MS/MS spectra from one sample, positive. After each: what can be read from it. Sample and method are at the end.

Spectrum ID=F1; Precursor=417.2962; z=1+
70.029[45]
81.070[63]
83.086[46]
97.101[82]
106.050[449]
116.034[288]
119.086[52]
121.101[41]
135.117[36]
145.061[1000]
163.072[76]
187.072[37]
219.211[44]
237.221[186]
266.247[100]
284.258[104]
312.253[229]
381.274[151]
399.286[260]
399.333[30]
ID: C21H41N2O6+; most likely C21H40N2O6 as [M+H]+. No structure assigned. Likely class: Carboxylic acids and derivatives. Retention time: 391 s.
Candidates for C21H40N2O6 [M+H]+, with the chance of each: CCCCCCCCCCCCCC(O)CC(=O)NCC(=O)NC(CO)C(=O)O (in silico) 0.15; CC(C)CCCCCCCCCCC(O)CC(=O)NCC(=O)NC(CO)C(=O)O (in silico) 0.06; something else 0.79
Peak formulas, by exact mass: 70.029 C3H4NO+; 81.070 C6H9+; 83.086 C6H11+; 97.101 C7H13+; 106.050 C3H8NO3+; 116.034 C4H6NO3+; 119.086 C9H11+; 145.061 C5H9N2O3+; 163.072 C5H11N2O4+; 219.211 C16H27+ loss of C5H14N2O6; 237.221 C16H29O+ loss of C5H12N2O5; 266.247 C17H32NO+ loss of C4H9NO5; 284.258 C17H34NO2+ loss of C4H7NO4; 312.253 C18H34NO3+ loss of C3H7NO3; 381.274 C21H37N2O4+ loss of 2 H2O; 399.286 C21H39N2O5+ loss of H2O

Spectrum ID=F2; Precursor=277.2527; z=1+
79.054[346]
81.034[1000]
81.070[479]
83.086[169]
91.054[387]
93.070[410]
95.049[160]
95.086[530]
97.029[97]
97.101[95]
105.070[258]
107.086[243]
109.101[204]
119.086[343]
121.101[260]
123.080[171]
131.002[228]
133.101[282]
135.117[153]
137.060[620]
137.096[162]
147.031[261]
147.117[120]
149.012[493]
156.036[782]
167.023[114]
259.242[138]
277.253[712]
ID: The ion is C19H33O+. Retention time: 387 s.
Peak formulas, by exact mass: 79.054 C6H7+ loss of C13H26O; 81.034 C5H5O+ loss of C14H28; 81.070 C6H9+ loss of C13H24O; 83.086 C6H11+ loss of C13H22O; 91.054 C7H7+ loss of C12H26O; 93.070 C7H9+ loss of C12H24O; 95.049 C6H7O+ loss of C13H26; 95.086 C7H11+ loss of C12H22O; 97.101 C7H13+ loss of C12H20O; 105.070 C8H9+ loss of C11H24O; 107.086 C8H11+ loss of C11H22O; 109.101 C8H13+ loss of C11H20O; 119.086 C9H11+ loss of C10H22O; 123.080 C8H11O+ loss of C11H22; 133.101 C10H13+ loss of C9H20O; 135.117 C10H15+ loss of C9H18O; 137.096 C9H13O+ loss of C10H20; 147.117 C11H15+ loss of C8H18O; 259.242 C19H31+ loss of H2O; 277.253 C19H33O+ precursor

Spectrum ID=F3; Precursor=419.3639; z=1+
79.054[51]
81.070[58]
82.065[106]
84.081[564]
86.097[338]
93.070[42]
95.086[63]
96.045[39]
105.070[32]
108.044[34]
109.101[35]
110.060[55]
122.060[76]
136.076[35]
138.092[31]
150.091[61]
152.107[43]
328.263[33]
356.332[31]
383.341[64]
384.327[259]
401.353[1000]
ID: The ion is C26H47N2O2+. Retention time: 383 s.
Peak formulas, by exact mass: 79.054 C6H7+; 81.070 C6H9+; 82.065 C5H8N+; 84.081 C5H10N+; 86.097 C5H12N+; 93.070 C7H9+; 95.086 C7H11+; 110.060 C6H8NO+; 122.060 C7H8NO+; 150.091 C9H12NO+; 152.107 C9H14NO+; 384.327 C26H42NO+ loss of H2O + NH3; 401.353 C26H45N2O+ loss of H2O

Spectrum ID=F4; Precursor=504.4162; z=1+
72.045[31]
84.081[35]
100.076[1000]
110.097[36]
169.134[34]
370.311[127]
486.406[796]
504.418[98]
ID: C30H54N3O3+; most likely C30H53N3O3 as [M+H]+. No structure assigned. Retention time: 376 s.
Peak formulas, by exact mass: 100.076 C5H10NO+; 370.311 C25H40NO+ loss of C5H14N2O2; 486.406 C30H52N3O2+ loss of H2O; 504.418 C30H54N3O3+ precursor

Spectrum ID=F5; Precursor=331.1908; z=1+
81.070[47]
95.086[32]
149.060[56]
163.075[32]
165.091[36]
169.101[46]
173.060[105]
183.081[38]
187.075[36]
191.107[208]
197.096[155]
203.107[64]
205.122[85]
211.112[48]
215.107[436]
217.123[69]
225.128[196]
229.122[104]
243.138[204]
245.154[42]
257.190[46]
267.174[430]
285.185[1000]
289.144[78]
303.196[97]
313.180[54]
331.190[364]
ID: carnosol, C20H26O4, [M+H]+, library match (level 2). SMILES CC(C)c1cc2c(c(O)c1O)C13CCCC(C)(C)C1CC2OC3=O No standard was run, so an isomer is possible. Belongs to Lipids and lipid-like molecules > Prenol lipids. Retention time: 396 s.
Peak formulas, by exact mass: 149.060 C9H9O2+ loss of C11H18O2; 163.075 C10H11O2+ loss of C10H16O2; 165.091 C10H13O2+ loss of C10H14O2; 169.101 C13H13+ loss of C7H14O4; 173.060 C11H9O2+ loss of C9H18O2; 183.081 C13H11O+ loss of C7H16O3; 187.075 C12H11O2+ loss of C8H16O2; 191.107 C12H15O2+ loss of C8H12O2; 197.096 C14H13O+ loss of C6H14O3; 203.107 C13H15O2+ loss of C7H12O2; 205.122 C13H17O2+ loss of C7H10O2; 211.112 C15H15O+ loss of C5H12O3; 215.107 C14H15O2+ loss of C6H12O2; 217.123 C14H17O2+ loss of C6H10O2; 225.128 C16H17O+ loss of C4H10O3; 229.122 C15H17O2+ loss of C5H10O2; 243.138 C16H19O2+ loss of C4H8O2; 245.154 C16H21O2+ loss of C4H6O2; 257.190 C18H25O+ loss of C2H2O3; 267.174 C19H23O+ loss of CH2O2 + H2O; 285.185 C19H25O2+ loss of CH2O2; 289.144 C17H21O4+ loss of C3H6; 303.196 C19H27O3+ loss of CO; 313.180 C20H25O3+ loss of H2O; 331.190 C20H27O4+ precursor

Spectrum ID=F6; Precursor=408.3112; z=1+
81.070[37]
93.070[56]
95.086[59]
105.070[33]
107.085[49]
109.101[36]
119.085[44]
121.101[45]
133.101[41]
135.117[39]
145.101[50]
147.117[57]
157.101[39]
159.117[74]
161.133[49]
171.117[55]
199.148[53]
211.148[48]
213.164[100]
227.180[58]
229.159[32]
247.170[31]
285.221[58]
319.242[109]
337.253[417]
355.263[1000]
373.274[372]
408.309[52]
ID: The ion is C24H42NO4+. Likely class: Steroids and steroid derivatives. Retention time: 395 s.
Peak formulas, by exact mass: 93.070 C7H9+; 95.086 C7H11+; 107.085 C8H11+; 119.085 C9H11+; 133.101 C10H13+; 145.101 C11H13+; 147.117 C11H15+; 159.117 C12H15+; 161.133 C12H17+; 171.117 C13H15+; 199.148 C15H19+; 211.148 C16H19+ loss of C8H23NO4; 213.164 C16H21+ loss of C8H21NO4; 319.242 C24H31+ loss of H11NO4; 337.253 C24H33O+ loss of H9NO3; 355.263 C24H35O2+ loss of 2 H2O + NH3; 373.274 C24H37O3+ loss of H2O + NH3; 408.309 C24H42NO4+ precursor

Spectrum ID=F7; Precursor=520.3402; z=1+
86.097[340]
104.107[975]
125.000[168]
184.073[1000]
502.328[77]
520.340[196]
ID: Fragments are those of a lysophosphatidylcholine. Mass fits LPC 18:2, C26H50NO7P, as [M+H]+. Retention time: 395 s.
Peak formulas, by exact mass: 86.097 C5H12N+; 104.107 C5H14NO+; 125.000 C2H6O4P+; 184.073 C5H15NO4P+; 502.328 C26H49NO6P+ loss of H2O; 520.340 C26H51NO7P+ precursor

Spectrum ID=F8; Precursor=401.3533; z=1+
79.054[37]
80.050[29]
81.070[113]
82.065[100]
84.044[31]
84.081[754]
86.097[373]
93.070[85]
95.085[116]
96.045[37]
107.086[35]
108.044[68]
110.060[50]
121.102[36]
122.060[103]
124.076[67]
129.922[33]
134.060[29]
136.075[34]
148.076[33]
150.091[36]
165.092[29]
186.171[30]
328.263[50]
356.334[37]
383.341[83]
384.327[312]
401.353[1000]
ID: Ion formula probably C26H45N2O+. Retention time: 384 s.
Peak formulas, by exact mass: 79.054 C6H7+; 81.070 C6H9+; 82.065 C5H8N+; 84.044 C4H6NO+; 84.081 C5H10N+; 86.097 C5H12N+; 93.070 C7H9+; 95.085 C7H11+; 96.045 C5H6NO+; 107.086 C8H11+; 108.044 C6H6NO+; 110.060 C6H8NO+; 122.060 C7H8NO+; 124.076 C7H10NO+; 136.075 C8H10NO+; 148.076 C9H10NO+; 150.091 C9H12NO+; 383.341 C26H43N2+ loss of H2O; 384.327 C26H42NO+ loss of NH3; 401.353 C26H45N2O+ precursor

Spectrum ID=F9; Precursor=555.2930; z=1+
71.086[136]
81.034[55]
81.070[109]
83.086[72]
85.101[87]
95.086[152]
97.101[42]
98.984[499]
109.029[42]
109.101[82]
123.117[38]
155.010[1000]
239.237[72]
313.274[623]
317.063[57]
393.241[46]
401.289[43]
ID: [M+H-H2O]+ of LPI 16:0, C25H49O12P. Retention time: 388 s.
Peak formulas, by exact mass: 71.086 C5H11+; 81.034 C5H5O+; 81.070 C6H9+; 83.086 C6H11+; 85.101 C6H13+; 95.086 C7H11+; 97.101 C7H13+; 98.984 H4O4P+; 109.029 C6H5O2+; 109.101 C8H13+; 155.010 C3H8O5P+; 239.237 C16H31O+; 313.274 C19H37O3+; 317.063 C9H18O10P+; 393.241 C19H38O6P+ loss of C6H10O5; 401.289 C22H41O6+ loss of C3H7O5P

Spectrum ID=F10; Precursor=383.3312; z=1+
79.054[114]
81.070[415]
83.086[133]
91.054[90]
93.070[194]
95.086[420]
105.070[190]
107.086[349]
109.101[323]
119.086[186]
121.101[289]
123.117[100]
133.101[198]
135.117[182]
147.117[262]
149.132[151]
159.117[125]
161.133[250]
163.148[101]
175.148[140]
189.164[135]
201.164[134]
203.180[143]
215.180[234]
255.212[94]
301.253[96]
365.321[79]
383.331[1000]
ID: The ion is C27H43O+. Retention time: 392 s.
Peak formulas, by exact mass: 79.054 C6H7+; 81.070 C6H9+; 83.086 C6H11+; 91.054 C7H7+; 93.070 C7H9+; 95.086 C7H11+; 105.070 C8H9+; 107.086 C8H11+; 109.101 C8H13+; 119.086 C9H11+; 123.117 C9H15+; 133.101 C10H13+; 135.117 C10H15+; 147.117 C11H15+; 149.132 C11H17+; 159.117 C12H15+; 161.133 C12H17+; 163.148 C12H19+; 175.148 C13H19+; 189.164 C14H21+ loss of C13H22O; 201.164 C15H21+ loss of C12H22O; 203.180 C15H23+ loss of C12H20O; 215.180 C16H23+ loss of C11H20O; 301.253 C21H33O+ loss of C6H10; 365.321 C27H41+ loss of H2O; 383.331 C27H43O+ precursor

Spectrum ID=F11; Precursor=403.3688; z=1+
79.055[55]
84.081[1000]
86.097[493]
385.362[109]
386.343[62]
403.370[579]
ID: The ion is C26H47N2O+. Retention time: 382 s.
Candidates for C26H46N2O [M+H]+, with the chance of each: CC(C)Cc1cc(C(C)(C)C)cc(C(C)(C)C)c1CCC(=O)NCCCCCN 0.08; 1-[4-(aminomethyl)-4-phenylpiperidin-1-yl]tetradecan-2-ol, CCCCCCCCCCCCC(O)CN1CCC(CN)(c2ccccc2)CC1 0.07; CC(C)C(=O)C1CCC2(CC1)CC(N1CCC(N3CCC(C(C)C)CC3)CC1)C2 0.06; something else 0.79
Peak formulas, by exact mass: 84.081 C5H10N+; 86.097 C5H12N+; 386.343 C26H44NO+ loss of NH3; 403.370 C26H47N2O+ precursor

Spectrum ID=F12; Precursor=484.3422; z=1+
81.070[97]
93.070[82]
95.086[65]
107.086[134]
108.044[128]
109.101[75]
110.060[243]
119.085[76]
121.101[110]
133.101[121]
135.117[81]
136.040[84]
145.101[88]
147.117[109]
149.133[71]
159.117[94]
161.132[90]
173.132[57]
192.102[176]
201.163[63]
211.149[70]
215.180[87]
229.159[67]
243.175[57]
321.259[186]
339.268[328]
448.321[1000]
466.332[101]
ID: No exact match. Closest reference: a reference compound, CC(CCC(=O)OCc1ccccc1)C1CCC2C3CCC4CC(O)CCC4(C)C3CC(O)C12C ([M+H]+ 483.3469), shifted by +0.9952 (+N -CH). So [M+H]+ of C30H45NO4. The formula is firmer than the structure. Retention time: 394 s.
Peak formulas, by exact mass: 81.070 C6H9+; 93.070 C7H9+; 107.086 C8H11+; 109.101 C8H13+; 110.060 C6H8NO+; 119.085 C9H11+; 133.101 C10H13+; 135.117 C10H15+; 145.101 C11H13+; 147.117 C11H15+; 149.133 C11H17+; 159.117 C12H15+; 161.132 C12H17+; 173.132 C13H17+; 192.102 C11H14NO2+; 201.163 C15H21+; 215.180 C16H23+; 321.259 C24H33+ loss of C6H13NO4; 339.268 C24H35O+ loss of C6H11NO3; 448.321 C30H42NO2+ loss of 2 H2O; 466.332 C30H44NO3+ loss of H2O

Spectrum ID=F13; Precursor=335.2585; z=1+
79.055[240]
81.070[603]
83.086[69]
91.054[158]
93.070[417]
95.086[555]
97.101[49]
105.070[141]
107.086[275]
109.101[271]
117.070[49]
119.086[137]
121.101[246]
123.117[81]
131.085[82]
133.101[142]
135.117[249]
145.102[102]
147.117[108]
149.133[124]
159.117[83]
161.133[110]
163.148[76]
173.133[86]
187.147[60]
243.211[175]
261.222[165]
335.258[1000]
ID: The ion is C21H35O3+. Retention time: 386 s.
Peak formulas, by exact mass: 79.055 C6H7+; 81.070 C6H9+; 83.086 C6H11+; 91.054 C7H7+; 93.070 C7H9+; 95.086 C7H11+; 97.101 C7H13+; 105.070 C8H9+; 107.086 C8H11+; 109.101 C8H13+; 117.070 C9H9+; 119.086 C9H11+; 123.117 C9H15+; 131.085 C10H11+; 133.101 C10H13+; 135.117 C10H15+; 145.102 C11H13+ loss of C10H22O3; 147.117 C11H15+ loss of C10H20O3; 149.133 C11H17+ loss of C10H18O3; 159.117 C12H15+ loss of C9H20O3; 161.133 C12H17+ loss of C9H18O3; 163.148 C12H19+ loss of C9H16O3; 173.133 C13H17+ loss of C8H18O3; 187.147 C14H19+ loss of C7H16O3; 243.211 C18H27+ loss of C3H8O3; 261.222 C18H29O+ loss of C3H6O2; 335.258 C21H35O3+ precursor

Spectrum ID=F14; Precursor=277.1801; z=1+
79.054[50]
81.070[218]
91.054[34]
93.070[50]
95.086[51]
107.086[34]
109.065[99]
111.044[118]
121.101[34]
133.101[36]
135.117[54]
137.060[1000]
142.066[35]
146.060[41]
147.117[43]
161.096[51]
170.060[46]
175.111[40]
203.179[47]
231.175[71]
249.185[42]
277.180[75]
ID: The ion is C17H25O3+. Retention time: 391 s.
Peak formulas, by exact mass: 79.054 C6H7+ loss of C11H18O3; 81.070 C6H9+ loss of C11H16O3; 93.070 C7H9+ loss of C10H16O3; 95.086 C7H11+ loss of C10H14O3; 109.065 C7H9O+ loss of C10H16O2; 111.044 C6H7O2+ loss of C11H18O; 135.117 C10H15+ loss of C7H10O3; 137.060 C8H9O2+ loss of C9H16O; 147.117 C11H15+ loss of C6H10O3; 161.096 C11H13O+ loss of C6H12O2; 203.179 C15H23+ loss of C2H2O3; 231.175 C16H23O+ loss of CH2O2; 249.185 C16H25O2+ loss of CO; 277.180 C17H25O3+ precursor

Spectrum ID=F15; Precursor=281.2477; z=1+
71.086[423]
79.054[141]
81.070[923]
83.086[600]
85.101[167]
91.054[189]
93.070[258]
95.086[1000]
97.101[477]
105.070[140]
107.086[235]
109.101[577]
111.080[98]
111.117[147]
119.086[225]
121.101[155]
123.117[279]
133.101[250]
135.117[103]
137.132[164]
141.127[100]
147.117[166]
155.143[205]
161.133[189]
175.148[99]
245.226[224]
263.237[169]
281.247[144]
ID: The ion is C18H33O2+. Likely class: Fatty Acyls. Retention time: 392 s.
Peak formulas, by exact mass: 71.086 C5H11+; 79.054 C6H7+; 81.070 C6H9+; 83.086 C6H11+ loss of C12H22O2; 85.101 C6H13+ loss of C12H20O2; 91.054 C7H7+ loss of C11H26O2; 93.070 C7H9+ loss of C11H24O2; 95.086 C7H11+ loss of C11H22O2; 97.101 C7H13+ loss of C11H20O2; 105.070 C8H9+ loss of C10H24O2; 107.086 C8H11+ loss of C10H22O2; 109.101 C8H13+ loss of C10H20O2; 111.080 C7H11O+ loss of C11H22O; 111.117 C8H15+ loss of C10H18O2; 119.086 C9H11+ loss of C9H22O2; 123.117 C9H15+ loss of C9H18O2; 133.101 C10H13+ loss of C8H20O2; 135.117 C10H15+ loss of C8H18O2; 137.132 C10H17+ loss of C8H16O2; 141.127 C9H17O+ loss of C9H16O; 147.117 C11H15+ loss of C7H18O2; 155.143 C10H19O+ loss of C8H14O; 245.226 C18H29+ loss of 2 H2O; 263.237 C18H31O+ loss of H2O; 281.247 C18H33O2+ precursor

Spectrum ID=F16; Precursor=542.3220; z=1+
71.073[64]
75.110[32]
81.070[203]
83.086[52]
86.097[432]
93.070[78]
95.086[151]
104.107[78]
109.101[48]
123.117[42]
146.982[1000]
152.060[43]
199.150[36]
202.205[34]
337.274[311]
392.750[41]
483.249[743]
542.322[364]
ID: C26H50NNaO7P+; most likely C26H50NO7P as [M+Na]+. No structure assigned. Likely class: Glycerophospholipids. Retention time: 383 s.
Peak formulas, by exact mass: 81.070 C6H9+; 83.086 C6H11+; 86.097 C5H12N+; 93.070 C7H9+; 95.086 C7H11+; 104.107 C5H14NO+; 109.101 C8H13+; 123.117 C9H15+; 146.982 C2H5NaO4P+; 337.274 C21H37O3+; 483.249 C23H41NaO7P+ loss of C3H9N; 542.322 C26H50NNaO7P+ precursor

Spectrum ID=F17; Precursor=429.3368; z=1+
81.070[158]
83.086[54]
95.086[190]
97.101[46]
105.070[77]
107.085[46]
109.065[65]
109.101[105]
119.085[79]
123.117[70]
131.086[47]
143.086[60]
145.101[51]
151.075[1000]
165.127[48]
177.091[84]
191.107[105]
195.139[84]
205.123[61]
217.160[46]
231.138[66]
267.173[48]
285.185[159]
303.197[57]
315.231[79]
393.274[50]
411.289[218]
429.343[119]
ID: The ion is C28H45O3+. Likely class: Prenol lipids. Retention time: 376 s.
Peak formulas, by exact mass: 81.070 C6H9+; 83.086 C6H11+; 95.086 C7H11+; 97.101 C7H13+; 105.070 C8H9+; 107.085 C8H11+; 109.065 C7H9O+; 109.101 C8H13+; 119.085 C9H11+; 123.117 C9H15+; 131.086 C10H11+; 143.086 C11H11+; 145.101 C11H13+; 151.075 C9H11O2+; 165.127 C11H17O+; 177.091 C11H13O2+; 191.107 C12H15O2+; 195.139 C12H19O2+; 205.123 C13H17O2+; 217.160 C15H21O+; 231.138 C15H19O2+ loss of C13H26O; 285.185 C19H25O2+ loss of C9H20O; 303.197 C19H27O3+ loss of C9H18; 315.231 C21H31O2+ loss of C7H14O

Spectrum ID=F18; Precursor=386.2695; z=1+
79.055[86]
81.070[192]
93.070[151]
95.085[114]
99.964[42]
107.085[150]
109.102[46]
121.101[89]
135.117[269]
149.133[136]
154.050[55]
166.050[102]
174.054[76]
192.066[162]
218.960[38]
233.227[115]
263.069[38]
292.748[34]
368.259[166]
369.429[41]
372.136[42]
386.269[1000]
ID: The ion is C24H36NO3+. Retention time: 377 s.
Peak formulas, by exact mass: 79.055 C6H7+; 81.070 C6H9+; 93.070 C7H9+; 95.085 C7H11+; 107.085 C8H11+; 109.102 C8H13+; 135.117 C10H15+; 149.133 C11H17+; 154.050 C7H8NO3+; 166.050 C8H8NO3+; 174.054 C10H8NO2+; 192.066 C10H10NO3+ loss of C14H26; 233.227 C17H29+ loss of C7H7NO3; 368.259 C24H34NO2+ loss of H2O; 386.269 C24H36NO3+ precursor

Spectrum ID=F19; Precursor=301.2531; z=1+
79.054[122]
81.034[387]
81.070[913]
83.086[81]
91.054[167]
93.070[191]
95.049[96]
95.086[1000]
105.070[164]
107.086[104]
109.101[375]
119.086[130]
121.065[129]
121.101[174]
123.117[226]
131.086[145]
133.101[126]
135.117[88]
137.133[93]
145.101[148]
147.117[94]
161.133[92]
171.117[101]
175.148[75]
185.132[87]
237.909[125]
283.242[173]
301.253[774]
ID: The ion is C21H33O+. Retention time: 375 s.
Peak formulas, by exact mass: 79.054 C6H7+; 81.034 C5H5O+; 81.070 C6H9+; 83.086 C6H11+; 91.054 C7H7+; 93.070 C7H9+; 95.049 C6H7O+; 95.086 C7H11+; 105.070 C8H9+ loss of C13H24O; 107.086 C8H11+ loss of C13H22O; 109.101 C8H13+ loss of C13H20O; 119.086 C9H11+ loss of C12H22O; 121.065 C8H9O+ loss of C13H24; 123.117 C9H15+ loss of C12H18O; 131.086 C10H11+ loss of C11H22O; 133.101 C10H13+ loss of C11H20O; 135.117 C10H15+ loss of C11H18O; 137.133 C10H17+ loss of C11H16O; 145.101 C11H13+ loss of C10H20O; 147.117 C11H15+ loss of C10H18O; 161.133 C12H17+ loss of C9H16O; 171.117 C13H15+ loss of C8H18O; 175.148 C13H19+ loss of C8H14O; 185.132 C14H17+ loss of C7H16O; 283.242 C21H31+ loss of H2O; 301.253 C21H33O+ precursor

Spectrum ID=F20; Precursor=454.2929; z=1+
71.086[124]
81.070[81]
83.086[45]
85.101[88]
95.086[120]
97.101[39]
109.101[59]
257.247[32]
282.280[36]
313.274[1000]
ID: LPE 16:0, C21H44NO7P, [M+H]+; lysophosphatidylethanolamine by its class-specific fragments. Branching and the place of the chain on the backbone are not determined. Retention time: 389 s.
Peak formulas, by exact mass: 71.086 C5H11+; 81.070 C6H9+; 83.086 C6H11+; 85.101 C6H13+; 95.086 C7H11+; 109.101 C8H13+; 313.274 C19H37O3+ loss of C2H8NO4P

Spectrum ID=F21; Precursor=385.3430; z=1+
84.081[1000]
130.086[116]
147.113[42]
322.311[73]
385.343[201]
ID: C22H45N2O3+; most likely C22H44N2O3 as [M+H]+. No structure assigned. Likely class: Carboxylic acids and derivatives. Retention time: 385 s.
Candidates for C22H44N2O3 [M+H]+, with the chance of each: 2-amino-6-(hexadecanoylamino)hexanoic acid, CCCCCCCCCCCCCCCC(=O)NCCCCC(N)C(=O)O 0.18; Lys-C16:0, CCCCCCCCCCCCCCCC(=O)NC(CCCCN)C(=O)O 0.12; something else 0.70
Peak formulas, by exact mass: 84.081 C5H10N+; 130.086 C6H12NO2+; 147.113 C6H15N2O2+; 322.311 C21H40NO+ loss of CH5NO2; 385.343 C22H45N2O3+ precursor

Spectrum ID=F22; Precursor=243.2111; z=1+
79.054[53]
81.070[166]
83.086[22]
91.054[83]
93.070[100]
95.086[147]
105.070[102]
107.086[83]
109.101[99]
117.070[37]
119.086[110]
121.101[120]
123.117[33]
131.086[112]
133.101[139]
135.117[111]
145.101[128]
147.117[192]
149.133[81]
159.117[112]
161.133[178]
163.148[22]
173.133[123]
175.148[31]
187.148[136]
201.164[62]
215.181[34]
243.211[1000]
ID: The ion is C18H27+. Retention time: 387 s.
Peak formulas, by exact mass: 79.054 C6H7+ loss of C12H20; 81.070 C6H9+ loss of C12H18; 83.086 C6H11+ loss of C12H16; 91.054 C7H7+ loss of C11H20; 93.070 C7H9+ loss of C11H18; 95.086 C7H11+ loss of C11H16; 105.070 C8H9+ loss of C10H18; 107.086 C8H11+ loss of C10H16; 109.101 C8H13+ loss of C10H14; 117.070 C9H9+ loss of C9H18; 119.086 C9H11+ loss of C9H16; 123.117 C9H15+ loss of C9H12; 131.086 C10H11+ loss of C8H16; 133.101 C10H13+ loss of C8H14; 135.117 C10H15+ loss of C8H12; 145.101 C11H13+ loss of C7H14; 147.117 C11H15+ loss of C7H12; 149.133 C11H17+ loss of C7H10; 159.117 C12H15+ loss of C6H12; 161.133 C12H17+ loss of C6H10; 163.148 C12H19+ loss of C6H8; 173.133 C13H17+ loss of C5H10; 175.148 C13H19+ loss of C5H8; 187.148 C14H19+ loss of C4H8; 201.164 C15H21+ loss of C3H6; 215.181 C16H23+ loss of C2H4; 243.211 C18H27+ precursor

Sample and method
The study covers: Homo sapiens, Solanum lycopersicum
Acquired on: Q Exactive
Preparation in this study: Extraction in 70/30 MeOH/water, Oasis HLB SPE, resuspended with amitriptyline internal standard. UHPLC Kinetex C18 or C18 polar column, water/acetonitrile with formic acid, Q Exactive positive mode, data-dependent MS2.
Material: mixture of extracts
Extract: 70/30 methanol/water, SPE
Group: mixture percent fecal 1_fecal 2_tomato_serum: 50_0_50_0
Method: C18-polar chromatography, positive mode, Q Exactive
Dataset: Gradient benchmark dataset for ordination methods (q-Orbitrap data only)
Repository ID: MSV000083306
